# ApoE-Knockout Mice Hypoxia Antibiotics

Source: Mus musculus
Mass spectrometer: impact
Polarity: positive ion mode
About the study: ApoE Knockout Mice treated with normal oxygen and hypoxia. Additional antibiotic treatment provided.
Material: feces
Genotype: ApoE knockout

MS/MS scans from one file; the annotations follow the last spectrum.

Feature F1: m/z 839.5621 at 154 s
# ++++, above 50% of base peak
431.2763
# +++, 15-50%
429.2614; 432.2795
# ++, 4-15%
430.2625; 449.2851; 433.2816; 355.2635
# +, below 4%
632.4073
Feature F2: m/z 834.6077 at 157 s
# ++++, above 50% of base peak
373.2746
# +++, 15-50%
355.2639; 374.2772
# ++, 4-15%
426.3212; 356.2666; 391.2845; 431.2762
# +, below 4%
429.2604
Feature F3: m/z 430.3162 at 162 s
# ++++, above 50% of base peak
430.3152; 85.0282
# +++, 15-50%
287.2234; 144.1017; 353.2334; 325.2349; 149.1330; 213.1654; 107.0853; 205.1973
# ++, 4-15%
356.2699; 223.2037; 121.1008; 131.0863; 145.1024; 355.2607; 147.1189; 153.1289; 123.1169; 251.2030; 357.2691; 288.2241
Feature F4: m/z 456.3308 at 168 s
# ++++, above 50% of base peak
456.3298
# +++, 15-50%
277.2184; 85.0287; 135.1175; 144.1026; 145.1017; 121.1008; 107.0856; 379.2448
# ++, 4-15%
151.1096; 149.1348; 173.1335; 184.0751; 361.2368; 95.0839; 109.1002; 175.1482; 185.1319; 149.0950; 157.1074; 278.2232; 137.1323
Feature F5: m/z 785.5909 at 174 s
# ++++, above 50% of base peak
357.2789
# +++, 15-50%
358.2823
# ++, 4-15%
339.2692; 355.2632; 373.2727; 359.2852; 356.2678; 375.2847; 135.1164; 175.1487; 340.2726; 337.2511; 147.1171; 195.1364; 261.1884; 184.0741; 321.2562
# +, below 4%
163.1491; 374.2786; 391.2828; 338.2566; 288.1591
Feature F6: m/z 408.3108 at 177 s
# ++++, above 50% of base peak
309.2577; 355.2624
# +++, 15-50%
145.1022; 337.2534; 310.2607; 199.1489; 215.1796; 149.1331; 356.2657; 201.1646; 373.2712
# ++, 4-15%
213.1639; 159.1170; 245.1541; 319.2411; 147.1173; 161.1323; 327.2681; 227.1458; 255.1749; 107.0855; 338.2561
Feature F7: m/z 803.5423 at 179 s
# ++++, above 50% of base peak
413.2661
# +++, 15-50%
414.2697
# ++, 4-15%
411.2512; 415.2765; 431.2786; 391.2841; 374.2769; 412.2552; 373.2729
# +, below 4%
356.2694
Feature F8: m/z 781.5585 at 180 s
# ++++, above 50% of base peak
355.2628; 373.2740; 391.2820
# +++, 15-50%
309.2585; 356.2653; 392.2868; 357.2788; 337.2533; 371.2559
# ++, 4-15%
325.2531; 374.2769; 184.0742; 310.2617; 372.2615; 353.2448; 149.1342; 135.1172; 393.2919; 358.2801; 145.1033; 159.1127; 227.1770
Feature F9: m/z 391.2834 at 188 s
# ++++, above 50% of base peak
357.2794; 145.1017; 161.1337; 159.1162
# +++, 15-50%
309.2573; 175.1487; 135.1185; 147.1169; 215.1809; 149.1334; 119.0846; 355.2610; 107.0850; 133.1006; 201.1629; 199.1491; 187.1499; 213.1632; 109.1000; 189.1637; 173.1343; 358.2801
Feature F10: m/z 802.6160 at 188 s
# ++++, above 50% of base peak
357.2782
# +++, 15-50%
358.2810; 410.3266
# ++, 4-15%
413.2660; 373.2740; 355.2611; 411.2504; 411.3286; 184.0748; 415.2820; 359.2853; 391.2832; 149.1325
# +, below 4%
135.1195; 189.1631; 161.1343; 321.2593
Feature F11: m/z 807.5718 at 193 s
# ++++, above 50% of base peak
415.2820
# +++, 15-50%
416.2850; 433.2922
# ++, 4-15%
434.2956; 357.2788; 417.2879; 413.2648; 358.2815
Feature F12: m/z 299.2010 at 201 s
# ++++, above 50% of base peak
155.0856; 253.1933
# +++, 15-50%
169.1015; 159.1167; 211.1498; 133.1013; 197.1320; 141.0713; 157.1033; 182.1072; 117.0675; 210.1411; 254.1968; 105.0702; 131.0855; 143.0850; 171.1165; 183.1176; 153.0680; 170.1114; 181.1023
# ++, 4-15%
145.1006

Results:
F1 (839.5621): Composition C48H80NaO10+; not identified further. (p = 1.00)
F2 (834.6077): Composition C48H84NO10+; not identified further.
Peak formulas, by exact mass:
  355.2639: C24H35O2+
  373.2746: C24H37O3+
  391.2845: C24H39O4+
  426.3212: C24H44NO5+
  431.2762: C33H35+
F3 (430.3162): Level 3: CAR 16:1;O2 | C23H43NO6 | [M+H]+.
Peak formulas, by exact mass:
  85.0282: C4H5O2+
  107.0853: C8H11+
  121.1008: C9H13+
  123.1169: C9H15+
  131.0863: C10H11+
  144.1017: C7H14NO2+
  149.1330: C11H17+
  153.1289: C10H17O+
  213.1654: C16H21+
  251.2030: C16H27O2+
  287.2234: C16H31O4+
  353.2334: C20H33O5+ loss of C3H11NO
  357.2691: C23H35NO2+•
  430.3152: C23H44NO6+ (precursor)
F4 (456.3308): Level 3: CAR 18:2;O2 | C25H45NO6 | [M+H]+.
Peak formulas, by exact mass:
  85.0287: C4H5O2+
  107.0856: C8H11+
  121.1008: C9H13+
  135.1175: C10H15+
  137.1323: C10H17+
  144.1026: C7H14NO2+
  145.1017: C11H13+
  173.1335: C13H17+
  175.1482: C13H19+
  184.0751: C12H10NO+
  185.1319: C14H17+
  277.2184: C18H29O2+
  361.2368: C22H33O4+ loss of C3H13NO2
  456.3298: C25H46NO6+ (precursor)
F5 (785.5909): Composition C48H81O8+; not identified further. Likely class: Steroids and steroid derivatives.
Chance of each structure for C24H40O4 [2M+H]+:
  Deoxycholic acid, CC(CCC(=O)O)C1CCC2C3CCC4CC(O)CCC4(C)C3CC(O)C12C: 0.30
  ChenoDeoxyCholic acid, CC(CCC(=O)O)C1CCC2C3C(O)CC4CC(O)CCC4(C)C3CCC12C: 0.13
  Hyodeoxycholic acid, CC(CCC(=O)O)C1CCC2C3CC(O)C4CC(O)CCC4(C)C3CCC12C: 0.05
  CC(CCC(=O)O)C1CCC2C3CCC4CC(O)CCC4(C)C3C(O)CC12C: 0.04
  1beta,3alpha-Dihydroxy-5beta-cholan-24-oic Acid, CC(CCC(=O)O)C1CCC2C3CCC4CC(O)CC(O)C4(C)C3CCC12C: 0.03
  none of these: 0.45
Peak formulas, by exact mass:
  135.1164: C10H15+
  147.1171: C11H15+
  175.1487: C13H19+
  321.2562: C24H33+
  337.2511: C24H33O+
  339.2692: C24H35O+
  355.2632: C24H35O2+
  357.2789: C24H37O2+
  373.2727: C24H37O3+
F6 (408.3108): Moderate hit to 12-Ketolithocholic acid, C1CC(C(C)CCC(=O)O)C2(C)C(=O)CC3C(CCC4CC(O)CCC43C)C12; C24H38O4 as [M+NH4]+. The formula is firmer than the structure.
Peak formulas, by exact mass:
  107.0855: C8H11+
  145.1022: C11H13+
  147.1173: C11H15+
  149.1331: C11H17+
  159.1170: C12H15+
  161.1323: C12H17+
  199.1489: C15H19+
  201.1646: C15H21+
  213.1639: C16H21+
  215.1796: C16H23+
  309.2577: C23H33+ loss of CH9NO4
  337.2534: C24H33O+ loss of H9NO3
  355.2624: C24H35O2+ loss of 2 H2O + NH3
F7 (803.5423): Composition C48H76NaO8+; not identified further. (p = 1.00).
Peak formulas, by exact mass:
  413.2661: C24H38NaO4+
F8 (781.5585): Composition C48H77O8+; not identified further. Likely class: Steroids and steroid derivatives.
Peak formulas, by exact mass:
  135.1172: C10H15+
  184.0742: C9H12O4+•
  309.2585: C23H33+
  325.2531: C23H33O+
  337.2533: C24H33O+
  355.2628: C24H35O2+
  357.2788: C24H37O2+
  373.2740: C24H37O3+
F9 (391.2834): Level 3: related to the [M+H-H2O]+ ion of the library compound, CC(CCC(=O)O)C1CCC2C3CCC4C(O)C(O)CCC4(C)C3CCC12C, with +O (+15.9949 Da). That gives C24H39O4+. Probably an extra oxygen (hydroxylated or oxidized form); the site is not known. The scaffold is a hypothesis.
Peak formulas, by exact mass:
  107.0850: C8H11+
  133.1006: C10H13+
  145.1017: C11H13+
  147.1169: C11H15+
  149.1334: C11H17+
  159.1162: C12H15+
  161.1337: C12H17+
  175.1487: C13H19+
  187.1499: C14H19+
  189.1637: C14H21+
  199.1491: C15H19+
  201.1629: C15H21+
  213.1632: C16H21+
  215.1809: C16H23+
F10 (802.6160): Composition C48H84NO8+; not identified further. Another ion of the same compound would help confirm this.
Peak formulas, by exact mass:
  149.1325: C11H17+
  357.2782: C24H37O2+
  373.2740: C24H37O3+
  391.2832: C24H39O4+
  410.3266: C24H44NO4+
F11 (807.5718): Composition C48H80NaO8+; not identified further.
Peak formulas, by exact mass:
  413.2648: C24H38NaO4+
  415.2820: C24H40NaO4+
F12 (299.2010): Composition C20H27O2+; not identified further. (p = 1.00).
Chance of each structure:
  CC(C)c1ccc2c(c1)C(O)CC1C(C)(C(=O)O)CCCC21C as [M+H-H2O]+: 0.40
  CC(C)c1ccc2c(c1)CC1OC(=O)C3(C)CCCC2(C)C13 as [M+H]+: 0.07
  CC(C)c1ccc2c(c1)CC=C1C(C)(C(=O)O)CCCC12C as [M+H]+: 0.03
  none of these: 0.50
Peak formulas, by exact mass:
  105.0702: C8H9+
  131.0855: C10H11+
  133.1013: C10H13+
  141.0713: C11H9+
  143.0850: C11H11+
  145.1006: C11H13+
  155.0856: C12H11+
  159.1167: C12H15+
  169.1015: C13H13+
  171.1165: C13H15+
  181.1023: C14H13+
  183.1176: C14H15+
  197.1320: C15H17+
  210.1411: C16H18+•
  211.1498: C16H19+ loss of C4H8O2
